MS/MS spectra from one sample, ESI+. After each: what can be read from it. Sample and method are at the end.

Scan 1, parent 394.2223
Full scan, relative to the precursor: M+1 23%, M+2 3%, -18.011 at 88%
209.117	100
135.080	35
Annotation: Bisphenol A bis(2,3-dihydroxypropyl) ether, CC(C)(c1ccc(OCC(O)CO)cc1)c1ccc(OCC(O)CO)cc1; C21H28O6, [M+NH4]+. No standard was run. Likely class: Benzene and substituted derivatives. Estimated probability 0.93. RT = 254 s CE 30.
Chance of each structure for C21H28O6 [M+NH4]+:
- Bisphenol A bis(2,3-dihydroxypropyl) ether, CC(C)(c1ccc(OCC(O)CO)cc1)c1ccc(OCC(O)CO)cc1: 93%
- none of these: 7%

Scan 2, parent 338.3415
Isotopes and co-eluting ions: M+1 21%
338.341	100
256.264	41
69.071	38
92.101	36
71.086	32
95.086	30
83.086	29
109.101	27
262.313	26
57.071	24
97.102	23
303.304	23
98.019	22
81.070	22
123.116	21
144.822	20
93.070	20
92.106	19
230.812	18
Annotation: Composition C22H44NO+; not identified further. Estimated probability 0.99. RT = 255 s CE 30.

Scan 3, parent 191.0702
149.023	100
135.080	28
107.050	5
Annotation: Composition C11H11O3+; not identified further. Estimated probability 0.96. RT = 255 s CE 30.
Chance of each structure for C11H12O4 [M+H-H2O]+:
- 2-propoxycarbonylbenzoic acid, CCCOC(=O)c1ccccc1C(=O)O: 34%
- none of these: 66%

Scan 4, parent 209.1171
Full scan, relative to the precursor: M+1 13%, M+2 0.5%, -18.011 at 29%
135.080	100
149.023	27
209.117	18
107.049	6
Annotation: Peaks explained: 135.080 C9H11O+, 107.049 C7H7O+. Composition C12H17O3+; not identified further. May be an in-source fragment. Estimated probability 0.99. RT = 256 s CE 30.

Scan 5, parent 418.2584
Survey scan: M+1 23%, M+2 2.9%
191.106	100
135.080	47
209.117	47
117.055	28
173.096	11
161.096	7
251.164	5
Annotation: C24H36NO5+; most likely C24H32O5 as [M+NH4]+. No structure assigned. Estimated probability 0.99. RT = 256 s CE 30.
Chance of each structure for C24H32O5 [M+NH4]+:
- CCCOCC(O)COc1ccc(C(C)(C)c2ccc(OCC3CO3)cc2)cc1: 27%
- CC(C)OCC(O)COc1ccc(C(C)(C)c2ccc(OCC3CO3)cc2)cc1 (in silico): 16%
- none of these: 57%

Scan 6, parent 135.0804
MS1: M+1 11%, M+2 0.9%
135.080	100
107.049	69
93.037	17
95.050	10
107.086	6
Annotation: Composition C9H11O+; not identified further. Likely class: Phenol ethers. Estimated probability 1.00. RT = 257 s CE 30.

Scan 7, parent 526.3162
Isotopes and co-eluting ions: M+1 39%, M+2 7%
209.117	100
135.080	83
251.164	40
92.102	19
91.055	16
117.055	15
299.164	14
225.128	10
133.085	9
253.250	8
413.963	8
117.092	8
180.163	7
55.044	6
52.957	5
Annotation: C31H44NO6+; most likely C31H40O6 as [M+NH4]+. No structure assigned. Estimated probability 0.92. RT = 257 s CE 30.
Chance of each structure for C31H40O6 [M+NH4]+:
- CC(C)OCC(O)COc1ccc(C(C)(C)c2ccc(OCC(O)COCc3ccccc3)cc2)cc1 (in silico): 21%
- none of these: 79%

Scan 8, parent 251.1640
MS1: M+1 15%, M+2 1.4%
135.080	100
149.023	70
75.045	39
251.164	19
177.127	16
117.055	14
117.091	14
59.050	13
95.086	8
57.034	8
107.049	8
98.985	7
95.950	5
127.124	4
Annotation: Composition C15H23O3+; not identified further. May be an in-source fragment. Estimated probability 0.99. RT = 258 s CE 30.

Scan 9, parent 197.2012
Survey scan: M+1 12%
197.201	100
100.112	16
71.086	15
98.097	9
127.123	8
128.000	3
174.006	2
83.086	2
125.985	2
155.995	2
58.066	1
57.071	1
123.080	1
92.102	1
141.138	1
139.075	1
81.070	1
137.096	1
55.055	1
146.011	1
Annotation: Composition C12H25N2+; not identified further. Estimated probability 0.99. RT = 258 s CE 30.

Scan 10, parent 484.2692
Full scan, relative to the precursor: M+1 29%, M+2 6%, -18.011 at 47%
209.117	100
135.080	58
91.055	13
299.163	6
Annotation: C28H38NO6+; most likely C28H34O6 as [M+NH4]+. No structure assigned. Likely class: Benzene and substituted derivatives. Estimated probability 0.99. RT = 258 s CE 30.
Chance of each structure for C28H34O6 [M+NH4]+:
- CC(C)(c1ccc(OCC(O)CO)cc1)c1ccc(OCC(O)COCc2ccccc2)cc1 (in silico): 22%
- none of these: 78%

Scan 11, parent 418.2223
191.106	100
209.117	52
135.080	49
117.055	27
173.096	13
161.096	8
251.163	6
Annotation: C23H32NO6+; most likely C23H28O6 as [M+NH4]+. No structure assigned. Likely class: Benzene and substituted derivatives. Estimated probability 0.99. RT = 260 s CE 30.
Chance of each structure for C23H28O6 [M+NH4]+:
- CC(=O)OCC(O)COc1ccc(C(C)(C)c2ccc(OCC3CO3)cc2)cc1: 48%
- CC(=O)OC(CO)COc1ccc(C(C)(C)c2ccc(OCC3CO3)cc2)cc1 (in silico): 5%
- none of these: 47%

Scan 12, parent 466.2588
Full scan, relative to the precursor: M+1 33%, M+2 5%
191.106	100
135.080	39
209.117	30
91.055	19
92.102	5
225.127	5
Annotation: Assigned ions: 209.117 C12H17O3+, 191.106 C12H15O2+, 135.080 C9H11O+, 91.055 C7H7+. C28H36NO5+; most likely C28H32O5 as [M+NH4]+. No structure assigned. Likely class: Benzene and substituted derivatives. Estimated probability 0.93. RT = 261 s CE 30.
Chance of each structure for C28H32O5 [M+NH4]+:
- CC(C)(c1ccc(OCC(O)COCc2ccccc2)cc1)c1ccc(OCC2CO2)cc1 (in silico): 19%
- none of these: 81%

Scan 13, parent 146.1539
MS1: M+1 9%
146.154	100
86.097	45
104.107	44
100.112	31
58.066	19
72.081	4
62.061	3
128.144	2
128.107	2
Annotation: Composition C8H20NO+; not identified further. Likely class: Organonitrogen compounds. Estimated probability 1.00. RT = 262 s CE 30.

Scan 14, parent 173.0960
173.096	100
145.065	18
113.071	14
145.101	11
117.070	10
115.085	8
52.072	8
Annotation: Main product ions: 145.101 C11H13+, 145.065 C10H9O+, 117.070 C9H9+. Composition C12H13O+; not identified further. May be an in-source fragment. Estimated probability 0.99. RT = 262 s CE 30.

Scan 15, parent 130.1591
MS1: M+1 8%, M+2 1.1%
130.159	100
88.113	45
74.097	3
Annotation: Main product ions: 88.113 C5H14N+, 74.097 C4H12N+. Composition C8H20N+; not identified further. Likely class: Organonitrogen compounds. Estimated probability 1.00. RT = 263 s CE 30.

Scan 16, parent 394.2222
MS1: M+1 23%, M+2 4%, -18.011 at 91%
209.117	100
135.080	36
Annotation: Bisphenol A bis(2,3-dihydroxypropyl) ether, CC(C)(c1ccc(OCC(O)CO)cc1)c1ccc(OCC(O)CO)cc1; C21H28O6, [M+NH4]+. No standard was run. Likely class: Benzene and substituted derivatives. Estimated probability 0.93. RT = 263 s CE 30.
Chance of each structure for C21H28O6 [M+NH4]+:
- Bisphenol A bis(2,3-dihydroxypropyl) ether, CC(C)(c1ccc(OCC(O)CO)cc1)c1ccc(OCC(O)CO)cc1: 93%
- none of these: 7%

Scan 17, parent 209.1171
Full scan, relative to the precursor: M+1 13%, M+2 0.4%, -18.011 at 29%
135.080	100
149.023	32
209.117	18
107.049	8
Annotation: Composition C12H17O3+; not identified further. May be an in-source fragment. Estimated probability 0.99. RT = 265 s CE 30.

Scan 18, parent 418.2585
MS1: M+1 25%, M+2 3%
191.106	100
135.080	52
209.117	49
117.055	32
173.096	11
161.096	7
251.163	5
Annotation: Fragments: 209.117 C12H17O3+, 191.106 C12H15O2+, 135.080 C9H11O+. C24H36NO5+; most likely C24H32O5 as [M+NH4]+. No structure assigned. Likely class: Benzene and substituted derivatives. Estimated probability 0.99. RT = 265 s CE 30.
Chance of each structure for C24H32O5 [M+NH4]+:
- CCCOCC(O)COc1ccc(C(C)(C)c2ccc(OCC3CO3)cc2)cc1: 27%
- CC(C)OCC(O)COc1ccc(C(C)(C)c2ccc(OCC3CO3)cc2)cc1 (in silico): 16%
- none of these: 57%

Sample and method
Source: Homo sapiens
Instrument: Thermo Q Exactive Orbitrap
Run details: method: lipidomics, positive mode; extract: MeOH:MeCN:H2O (5:3:2); material: cultured CD34+-derived reticulocytes
Study: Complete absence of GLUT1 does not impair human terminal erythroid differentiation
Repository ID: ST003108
